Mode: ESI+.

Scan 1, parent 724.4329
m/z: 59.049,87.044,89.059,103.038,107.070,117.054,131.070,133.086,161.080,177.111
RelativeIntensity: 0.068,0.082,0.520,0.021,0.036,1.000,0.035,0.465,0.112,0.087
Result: Likely formula C31H62O17 ([M+NH4]+, ion C31H66NO17+). Likely class: Carboxylic acids and derivatives. Estimated probability 0.96. Observed at 300 s.
Ranked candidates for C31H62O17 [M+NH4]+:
  COC(=O)COCCOCCOCCOCCOCCOCCOCCOCCOCCOCCOCCOCCOCCOCCO 0.44
  O=C(O)CCOCCOCCOCCOCCOCCOCCOCCOCCOCCOCCOCCOCCOCCOCCO 0.09
  none of these 0.47
Annotated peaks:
  m/z 59.049 C3H7O+
  m/z 87.044 C4H7O2+
  m/z 89.059 C4H9O2+
  m/z 117.054 C5H9O3+
  m/z 133.086 C6H13O3+
  m/z 161.080 C7H13O4+
  m/z 177.111 C8H17O4+

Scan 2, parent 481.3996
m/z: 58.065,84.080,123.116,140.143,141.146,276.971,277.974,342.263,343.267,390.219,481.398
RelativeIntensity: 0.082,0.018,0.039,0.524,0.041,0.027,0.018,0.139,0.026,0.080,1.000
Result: Ion formula C28H53N2O4+; adduct and structure open. Likely class: Fatty Acyls. Estimated probability 1.00. Observed at 305 s.
Annotated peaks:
  m/z 58.065 C3H8N+
  m/z 123.116 C9H15+
  m/z 140.143 C9H18N+
  m/z 342.263 C19H36NO4+
  m/z 481.398 C28H53N2O4+ precursor

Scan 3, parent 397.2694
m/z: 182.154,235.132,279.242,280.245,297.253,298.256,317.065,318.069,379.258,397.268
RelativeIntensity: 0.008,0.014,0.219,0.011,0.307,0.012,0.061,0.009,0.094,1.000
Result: Best ion formula, uncertain: C21H37N2O5+. Estimated probability 0.57. Observed at 313 s.
Annotated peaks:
  m/z 235.132 C14H19O3+
  m/z 279.242 C17H31N2O+
  m/z 297.253 C17H33N2O2+
  m/z 379.258 C21H35N2O4+ (H2O lost)
  m/z 397.268 C21H37N2O5+ precursor

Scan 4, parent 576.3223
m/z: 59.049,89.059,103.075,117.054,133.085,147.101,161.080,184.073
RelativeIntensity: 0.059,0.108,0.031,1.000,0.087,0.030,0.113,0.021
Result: Likely formula C24H46O14 ([M+NH4]+, ion C24H50NO14+). Likely class: Carboxylic acids and derivatives. Estimated probability 0.98. Observed at 314 s.
Ranked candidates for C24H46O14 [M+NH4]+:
  O=C(O)CCOCCOCCOCCOCCOCCOCCOCCOCCOCCOCCC(=O)O 0.24
  COC(=O)COCCOCCOCCOCCOCCOCCOCCOCCOCCOCC(=O)OC 0.22
  none of these 0.54
Annotated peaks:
  m/z 59.049 C3H7O+
  m/z 89.059 C4H9O2+
  m/z 117.054 C5H9O3+
  m/z 133.085 C6H13O3+
  m/z 161.080 C7H13O4+

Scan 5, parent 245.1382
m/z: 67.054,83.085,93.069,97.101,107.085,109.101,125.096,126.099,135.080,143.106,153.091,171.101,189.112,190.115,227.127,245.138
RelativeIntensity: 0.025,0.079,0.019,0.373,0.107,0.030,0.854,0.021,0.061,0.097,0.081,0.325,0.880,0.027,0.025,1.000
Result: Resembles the [M+H]+ spectrum of Diethyl 2-methyl-3-oxosuccinate (CCOC(=O)C(=O)C(C)C(=O)OCC, m/z 203.0914); the precursor differs by +C3H6. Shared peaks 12, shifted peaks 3. Likely C12H20O5, observed as [M+H]+. The link is tentative. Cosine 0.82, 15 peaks. Observed at 338 s.
Annotated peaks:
  m/z 67.054 C5H7+
  m/z 83.085 C6H11+
  m/z 93.069 C7H9+
  m/z 97.101 C7H13+
  m/z 107.085 C8H11+
  m/z 109.101 C8H13+
  m/z 125.096 C8H13O+
  m/z 135.080 C9H11O+
  m/z 153.091 C9H13O2+ (C3H8O3 lost)
  m/z 171.101 C9H15O3+ (C3H6O2 lost)
  m/z 189.112 C9H17O4+ (C3H4O lost)
  m/z 245.138 C12H21O5+ precursor

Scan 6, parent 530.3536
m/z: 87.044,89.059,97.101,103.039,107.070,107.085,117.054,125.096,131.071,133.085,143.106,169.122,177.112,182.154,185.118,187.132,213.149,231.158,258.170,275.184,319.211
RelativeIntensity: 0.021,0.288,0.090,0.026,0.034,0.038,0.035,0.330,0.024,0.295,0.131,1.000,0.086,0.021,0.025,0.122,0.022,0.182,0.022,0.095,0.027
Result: Likely formula C24H48O11 ([M+NH4]+, ion C24H52NO11+). Estimated probability 0.98. Observed at 344 s.
Annotated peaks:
  m/z 89.059 C4H9O2+
  m/z 97.101 C7H13+
  m/z 125.096 C8H13O+
  m/z 133.085 C6H13O3+
  m/z 143.106 C8H15O2+
  m/z 169.122 C10H17O2+
  m/z 177.112 C8H17O4+
  m/z 187.132 C10H19O3+
  m/z 231.158 C12H23O4+
  m/z 275.184 C14H27O5+

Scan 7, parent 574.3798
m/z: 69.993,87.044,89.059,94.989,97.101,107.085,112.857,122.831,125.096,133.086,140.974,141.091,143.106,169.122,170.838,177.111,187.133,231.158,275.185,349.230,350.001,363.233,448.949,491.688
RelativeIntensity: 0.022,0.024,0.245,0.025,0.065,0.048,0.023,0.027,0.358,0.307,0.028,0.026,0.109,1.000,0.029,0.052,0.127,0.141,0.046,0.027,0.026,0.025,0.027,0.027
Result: Likely formula C26H52O12 ([M+NH4]+, ion C26H56NO12+). Estimated probability 0.97. Observed at 350 s.
Annotated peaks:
  m/z 89.059 C4H9O2+
  m/z 97.101 C7H13+
  m/z 107.085 C8H11+
  m/z 125.096 C8H13O+
  m/z 133.086 C6H13O3+
  m/z 143.106 C8H15O2+
  m/z 169.122 C10H17O2+
  m/z 177.111 C8H17O4+
  m/z 187.133 C10H19O3+
  m/z 231.158 C12H23O4+
  m/z 275.185 C14H27O5+

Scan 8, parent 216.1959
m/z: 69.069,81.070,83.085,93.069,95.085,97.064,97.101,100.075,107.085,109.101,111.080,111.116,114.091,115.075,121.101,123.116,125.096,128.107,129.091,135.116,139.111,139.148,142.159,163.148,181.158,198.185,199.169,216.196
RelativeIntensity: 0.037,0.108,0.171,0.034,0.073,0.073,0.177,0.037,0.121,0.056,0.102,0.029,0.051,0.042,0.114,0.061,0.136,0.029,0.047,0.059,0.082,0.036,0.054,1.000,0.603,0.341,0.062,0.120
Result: Ion formula C12H26NO2+; adduct and structure open. Estimated probability 1.00. Observed at 356 s.
Annotated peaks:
  m/z 81.070 C6H9+
  m/z 83.085 C6H11+
  m/z 95.085 C7H11+
  m/z 97.064 C6H9O+
  m/z 97.101 C7H13+
  m/z 107.085 C8H11+
  m/z 109.101 C8H13+
  m/z 111.080 C7H11O+
  m/z 114.091 C6H12NO+
  m/z 115.075 C6H11O2+
  m/z 121.101 C9H13+ (C3H13NO2 lost)
  m/z 123.116 C9H15+ (C3H11NO2 lost)
  m/z 129.091 C7H13O2+ (C5H13N lost)
  m/z 135.116 C10H15+ (C2H11NO2 lost)
  m/z 139.111 C9H15O+ (C3H11NO lost)
  m/z 142.159 C9H20N+ (C3H6O2 lost)
  m/z 163.148 C12H19+ (2 H2O + NH3 lost)
  m/z 181.158 C12H21O+ (H2O + NH3 lost)
  m/z 198.185 C12H24NO+ (H2O lost)
  m/z 199.169 C12H23O2+ (NH3 lost)
  m/z 216.196 C12H26NO2+ precursor

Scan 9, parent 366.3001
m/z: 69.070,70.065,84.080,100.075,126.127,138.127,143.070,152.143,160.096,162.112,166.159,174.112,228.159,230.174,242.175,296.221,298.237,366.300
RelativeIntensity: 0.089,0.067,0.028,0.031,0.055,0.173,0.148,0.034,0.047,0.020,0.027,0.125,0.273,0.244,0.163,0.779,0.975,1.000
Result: Ion formula C22H40NO3+; adduct and structure open. Estimated probability 0.95. Observed at 361 s.
Annotated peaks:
  m/z 69.070 C5H9+
  m/z 70.065 C4H8N+
  m/z 126.127 C8H16N+
  m/z 138.127 C9H16N+
  m/z 143.070 C7H11O3+
  m/z 160.096 C7H14NO3+
  m/z 174.112 C8H16NO3+
  m/z 228.159 C12H22NO3+
  m/z 230.174 C12H24NO3+
  m/z 242.175 C13H24NO3+
  m/z 296.221 C17H30NO3+ (C5H10 lost)
  m/z 298.237 C17H32NO3+ (C5H8 lost)
  m/z 366.300 C22H40NO3+ precursor

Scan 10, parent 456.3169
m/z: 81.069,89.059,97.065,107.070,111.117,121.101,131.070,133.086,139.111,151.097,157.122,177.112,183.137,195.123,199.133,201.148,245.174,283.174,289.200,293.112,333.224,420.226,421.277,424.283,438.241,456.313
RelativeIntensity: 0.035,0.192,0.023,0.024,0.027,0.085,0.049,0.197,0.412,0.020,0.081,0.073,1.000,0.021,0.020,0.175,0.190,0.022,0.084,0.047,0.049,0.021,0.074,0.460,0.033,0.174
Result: Likely formula C21H42O9 ([M+NH4]+, ion C21H46NO9+). Estimated probability 0.96. Observed at 366 s.
Ranked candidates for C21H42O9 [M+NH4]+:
  O=C(CCCCCCCCO)OCCOCCOCCOCCOCCOCCO (in silico) 0.07
  O=C(O)CCCCCCCCOCCOCCOCCOCCOCCOCCO (in silico) 0.03
  none of these 0.90
Annotated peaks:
  m/z 89.059 C4H9O2+
  m/z 121.101 C9H13+
  m/z 131.070 C6H11O3+
  m/z 133.086 C6H13O3+
  m/z 139.111 C9H15O+
  m/z 157.122 C9H17O2+
  m/z 177.112 C8H17O4+
  m/z 183.137 C11H19O2+
  m/z 201.148 C11H21O3+
  m/z 245.174 C13H25O4+
  m/z 421.277 C21H41O8+ (H2O + NH3 lost)
  m/z 456.313 C21H46NO9+ precursor

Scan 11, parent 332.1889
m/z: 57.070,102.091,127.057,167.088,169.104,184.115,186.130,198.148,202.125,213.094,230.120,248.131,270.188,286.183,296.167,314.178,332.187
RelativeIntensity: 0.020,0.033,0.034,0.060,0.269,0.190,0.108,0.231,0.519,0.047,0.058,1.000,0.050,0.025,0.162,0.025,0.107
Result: Likely formula C16H29NO4S ([M+H]+, ion C16H30NO4S+). Estimated probability 0.92. Observed at 367 s.
Annotated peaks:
  m/z 167.088 C10H15S+
  m/z 169.104 C10H17S+
  m/z 184.115 C10H18NS+
  m/z 186.130 C10H20NS+
  m/z 198.148 C11H20NO2+
  m/z 202.125 C10H20NOS+
  m/z 213.094 C11H17O2S+
  m/z 230.120 C11H20NO2S+
  m/z 248.131 C11H22NO3S+ (C5H8O lost)
  m/z 270.188 C15H28NOS+ (CH2O3 lost)
  m/z 296.167 C16H26NO2S+ (2 H2O lost)
  m/z 332.187 C16H30NO4S+ precursor

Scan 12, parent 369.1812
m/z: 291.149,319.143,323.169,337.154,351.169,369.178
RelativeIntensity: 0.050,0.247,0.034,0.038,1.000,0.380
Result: Likely formula C21H24N2O4 ([M+H]+, ion C21H25N2O4+). Estimated probability 0.98. Observed at 368 s.
Ranked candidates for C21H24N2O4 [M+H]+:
  CCC12CC(C(=O)OC)=C3Nc4ccccc4C34CCN(C(=O)CC1O)C42 0.18
  COC(=O)C1CC23CCC(O)N4C(=O)CC5(c6ccccc6NC15CC2)C43 0.12
  16-Epivoacarpine, CC=C1CN2C3Cc4c([nH]c5ccccc45)C2(O)CC1C3(CO)C(=O)OC 0.06
  2,7-dihydroxyapogeissoschizine, CC=C1CN2CCC3(O)c4ccccc4N4C=C(C(=O)OC)C1CC2C43O 0.05
  CC=C1CN2CCC34c5ccccc5NC5OC3(O)C2CC1C54C(=O)OC 0.04
  none of these 0.55
Annotated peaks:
  m/z 291.149 C19H19N2O+ (C2H6O3 lost)
  m/z 319.143 C20H19N2O2+ (CH6O2 lost)
  m/z 351.169 C21H23N2O3+ (H2O lost)
  m/z 369.178 C21H25N2O4+ precursor

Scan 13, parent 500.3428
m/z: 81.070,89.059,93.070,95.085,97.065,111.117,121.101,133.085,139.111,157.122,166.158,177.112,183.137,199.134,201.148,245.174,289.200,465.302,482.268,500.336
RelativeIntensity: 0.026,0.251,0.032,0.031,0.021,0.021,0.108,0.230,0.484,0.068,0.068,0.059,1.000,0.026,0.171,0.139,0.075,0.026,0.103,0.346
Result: Likely formula C23H46O10 ([M+NH4]+, ion C23H50NO10+). Estimated probability 0.97. Observed at 371 s.
Annotated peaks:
  m/z 89.059 C4H9O2+
  m/z 121.101 C9H13+
  m/z 133.085 C6H13O3+
  m/z 139.111 C9H15O+
  m/z 157.122 C9H17O2+
  m/z 166.158 C11H20N+
  m/z 177.112 C8H17O4+
  m/z 183.137 C11H19O2+
  m/z 201.148 C11H21O3+
  m/z 245.174 C13H25O4+
  m/z 500.336 C23H50NO10+ precursor

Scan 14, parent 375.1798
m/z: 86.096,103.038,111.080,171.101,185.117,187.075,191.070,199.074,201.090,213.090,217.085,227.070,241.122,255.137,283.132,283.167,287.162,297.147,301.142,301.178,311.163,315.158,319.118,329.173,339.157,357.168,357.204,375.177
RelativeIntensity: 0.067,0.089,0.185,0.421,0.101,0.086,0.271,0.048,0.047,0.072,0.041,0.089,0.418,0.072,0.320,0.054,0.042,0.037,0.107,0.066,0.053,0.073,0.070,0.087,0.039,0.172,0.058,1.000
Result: The ion is best explained as C21H27O6+. Observed at 373 s.
Annotated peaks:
  m/z 103.038 C4H7O3+
  m/z 111.080 C7H11O+
  m/z 171.101 C9H15O3+
  m/z 185.117 C10H17O3+
  m/z 187.075 C12H11O2+
  m/z 191.070 C11H11O3+
  m/z 199.074 C13H11O2+
  m/z 201.090 C13H13O2+
  m/z 213.090 C14H13O2+
  m/z 217.085 C13H13O3+
  m/z 227.070 C14H11O3+
  m/z 241.122 C16H17O2+
  m/z 255.137 C17H19O2+
  m/z 283.132 C18H19O3+ (C3H8O3 lost)
  m/z 283.167 C19H23O2+ (C2H4O4 lost)
  m/z 297.147 C19H21O3+ (C2H6O3 lost)
  m/z 301.142 C18H21O4+ (C3H6O2 lost)
  m/z 301.178 C19H25O3+ (C2H2O3 lost)
  m/z 311.163 C20H23O3+ (CH2O2 + H2O lost)
  m/z 315.158 C19H23O4+ (C2H4O2 lost)
  m/z 329.173 C20H25O4+ (CH2O2 lost)
  m/z 339.157 C21H23O4+ (2 H2O lost)
  m/z 357.168 C21H25O5+ (H2O lost)
  m/z 375.177 C21H27O6+ precursor

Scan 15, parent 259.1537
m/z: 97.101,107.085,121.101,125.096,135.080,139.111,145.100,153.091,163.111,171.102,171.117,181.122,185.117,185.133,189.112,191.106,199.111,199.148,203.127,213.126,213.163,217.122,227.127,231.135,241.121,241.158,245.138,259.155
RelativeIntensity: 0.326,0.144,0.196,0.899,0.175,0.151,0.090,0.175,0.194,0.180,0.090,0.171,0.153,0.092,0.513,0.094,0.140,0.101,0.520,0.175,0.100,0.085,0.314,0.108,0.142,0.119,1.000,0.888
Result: Ion formula C13H23O5+; adduct and structure open. Estimated probability 0.91. Observed at 374 s.
Annotated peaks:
  m/z 97.101 C7H13+
  m/z 107.085 C8H11+
  m/z 121.101 C9H13+
  m/z 125.096 C8H13O+
  m/z 135.080 C9H11O+
  m/z 139.111 C9H15O+
  m/z 145.100 C11H13+
  m/z 153.091 C9H13O2+
  m/z 163.111 C11H15O+ (C2H8O4 lost)
  m/z 171.102 C9H15O3+ (C4H8O2 lost)
  m/z 181.122 C11H17O2+ (C2H6O3 lost)
  m/z 185.117 C10H17O3+ (C3H6O2 lost)
  m/z 189.112 C9H17O4+ (C4H6O lost)
  m/z 191.106 C12H15O2+ (CH8O3 lost)
  m/z 203.127 C10H19O4+ (C3H4O lost)
  m/z 227.127 C12H19O4+ (CH4O lost)
  m/z 245.138 C12H21O5+ (CH2 lost)
  m/z 259.155 C13H23O5+ precursor

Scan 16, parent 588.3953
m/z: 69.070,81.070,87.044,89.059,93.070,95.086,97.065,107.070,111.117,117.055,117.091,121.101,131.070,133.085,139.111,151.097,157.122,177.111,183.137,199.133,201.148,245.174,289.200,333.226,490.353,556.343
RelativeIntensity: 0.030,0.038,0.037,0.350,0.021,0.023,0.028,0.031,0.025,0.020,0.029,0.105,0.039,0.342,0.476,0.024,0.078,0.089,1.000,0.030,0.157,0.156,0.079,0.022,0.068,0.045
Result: Likely formula C27H54O12 ([M+NH4]+, ion C27H58NO12+). Estimated probability 0.98. Observed at 381 s.
Annotated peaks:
  m/z 89.059 C4H9O2+
  m/z 121.101 C9H13+
  m/z 133.085 C6H13O3+
  m/z 139.111 C9H15O+
  m/z 157.122 C9H17O2+
  m/z 177.111 C8H17O4+
  m/z 183.137 C11H19O2+
  m/z 201.148 C11H21O3+
  m/z 245.174 C13H25O4+
  m/z 289.200 C15H29O5+

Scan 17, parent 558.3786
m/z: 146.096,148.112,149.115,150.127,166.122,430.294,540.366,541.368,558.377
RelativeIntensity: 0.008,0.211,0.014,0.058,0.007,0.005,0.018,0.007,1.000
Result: Level 4: C33H52NO6+. Observed at 383 s.
Annotated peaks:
  m/z 148.112 C10H14N+
  m/z 150.127 C10H16N+
  m/z 540.366 C33H50NO5+ (H2O lost)
  m/z 558.377 C33H52NO6+ precursor

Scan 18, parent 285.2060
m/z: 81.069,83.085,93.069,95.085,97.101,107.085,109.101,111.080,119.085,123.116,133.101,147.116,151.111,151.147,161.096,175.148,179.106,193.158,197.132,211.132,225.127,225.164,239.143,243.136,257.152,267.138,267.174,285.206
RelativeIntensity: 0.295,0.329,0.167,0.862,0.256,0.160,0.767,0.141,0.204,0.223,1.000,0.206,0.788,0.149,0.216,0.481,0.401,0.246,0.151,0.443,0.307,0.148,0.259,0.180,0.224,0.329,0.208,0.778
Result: Ion formula C16H29O4+; adduct and structure open. Estimated probability 0.98. Observed at 391 s.
Annotated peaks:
  m/z 81.069 C6H9+
  m/z 83.085 C6H11+
  m/z 93.069 C7H9+
  m/z 95.085 C7H11+
  m/z 97.101 C7H13+
  m/z 107.085 C8H11+
  m/z 109.101 C8H13+
  m/z 111.080 C7H11O+
  m/z 119.085 C9H11+
  m/z 123.116 C9H15+
  m/z 133.101 C10H13+
  m/z 147.116 C11H15+
  m/z 151.111 C10H15O+
  m/z 151.147 C11H19+
  m/z 175.148 C13H19+
  m/z 193.158 C13H21O+ (C3H8O3 lost)
  m/z 197.132 C15H17+ (CH12O4 lost)
  m/z 211.132 C12H19O3+ (C4H10O lost)
  m/z 285.206 C16H29O4+ precursor

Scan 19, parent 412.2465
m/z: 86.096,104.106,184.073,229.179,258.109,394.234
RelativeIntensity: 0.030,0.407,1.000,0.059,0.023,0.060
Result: lysophosphatidylcholine; LPC 10:0; C18H38NO7P; [M+H]+. Observed at 394 s.
Annotated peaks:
  m/z 104.106 C5H14NO+
  m/z 184.073 C5H15NO4P+
  m/z 229.179 C13H25O3+
  m/z 394.234 C18H37NO6P+ (H2O lost)

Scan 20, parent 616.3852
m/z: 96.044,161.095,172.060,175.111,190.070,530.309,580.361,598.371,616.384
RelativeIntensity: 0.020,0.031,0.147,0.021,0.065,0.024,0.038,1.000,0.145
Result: Best ion formula, uncertain: C35H54NO8+. Estimated probability 0.85. Observed at 405 s.
Annotated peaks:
  m/z 172.060 C7H10NO4+
  m/z 190.070 C7H12NO5+
  m/z 598.371 C35H52NO7+ (H2O lost)
  m/z 616.384 C35H54NO8+ precursor

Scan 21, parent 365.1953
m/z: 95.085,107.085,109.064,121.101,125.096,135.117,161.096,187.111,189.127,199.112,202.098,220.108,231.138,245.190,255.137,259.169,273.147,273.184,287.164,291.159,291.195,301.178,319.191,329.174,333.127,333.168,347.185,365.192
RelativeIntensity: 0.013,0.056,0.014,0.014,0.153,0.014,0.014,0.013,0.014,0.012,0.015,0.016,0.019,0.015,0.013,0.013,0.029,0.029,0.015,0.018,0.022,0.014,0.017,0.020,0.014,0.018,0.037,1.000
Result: Likely formula C20H28O6 ([M+H]+, ion C20H29O6+). Estimated probability 0.84. Observed at 419 s.
Annotated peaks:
  m/z 95.085 C7H11+
  m/z 107.085 C8H11+
  m/z 109.064 C7H9O+
  m/z 121.101 C9H13+
  m/z 125.096 C8H13O+
  m/z 135.117 C10H15+
  m/z 161.096 C11H13O+
  m/z 187.111 C13H15O+
  m/z 189.127 C13H17O+
  m/z 199.112 C14H15O+
  m/z 220.108 C13H16O3+•
  m/z 231.138 C15H19O2+
  m/z 245.190 C17H25O+
  m/z 255.137 C17H19O2+
  m/z 259.169 C17H23O2+
  m/z 273.147 C17H21O3+ (C3H8O3 lost)
  m/z 273.184 C18H25O2+ (C2H4O4 lost)
  m/z 287.164 C18H23O3+ (C2H6O3 lost)
  m/z 291.195 C18H27O3+ (C2H2O3 lost)
  m/z 329.174 C20H25O4+ (2 H2O lost)
  m/z 333.168 C19H25O5+ (CH4O lost)
  m/z 347.185 C20H27O5+ (H2O lost)
  m/z 365.192 C20H29O6+ precursor

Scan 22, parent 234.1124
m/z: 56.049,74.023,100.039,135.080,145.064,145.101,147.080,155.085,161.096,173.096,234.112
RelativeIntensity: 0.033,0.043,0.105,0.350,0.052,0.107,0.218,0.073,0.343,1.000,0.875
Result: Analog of Metaxalone (Cc1cc(C)cc(OCC2CNC(=O)O2)c1); mass difference +12.0000, +C. (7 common, 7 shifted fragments) So [M+H]+ of C13H15NO3. The formula is firmer than the structure. Observed at 420 s.
Annotated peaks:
  m/z 56.049 C3H6N+
  m/z 74.023 C2H4NO2+
  m/z 100.039 C4H6NO2+
  m/z 135.080 C9H11O+ (C4H5NO2 lost)
  m/z 145.064 C10H9O+ (C3H7NO2 lost)
  m/z 145.101 C11H13+ (C2H3NO3 lost)
  m/z 147.080 C10H11O+ (C3H5NO2 lost)
  m/z 155.085 C12H11+ (CH5NO3 lost)
  m/z 161.096 C11H13O+ (C2H3NO2 lost)
  m/z 173.096 C12H13O+ (CH3NO2 lost)
  m/z 234.112 C13H16NO3+ precursor

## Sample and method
Source given for the study: environmental samples
Instrument: LTQ Orbitrap Elite
Latitude and longitude as deposited: 32.58 N, 117.13 W
Site: Imperial Beach
Method: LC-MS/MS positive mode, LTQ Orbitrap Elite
Material: seawater or river water
Extract: PPL solid-phase extraction
Setting: surf zone
Title: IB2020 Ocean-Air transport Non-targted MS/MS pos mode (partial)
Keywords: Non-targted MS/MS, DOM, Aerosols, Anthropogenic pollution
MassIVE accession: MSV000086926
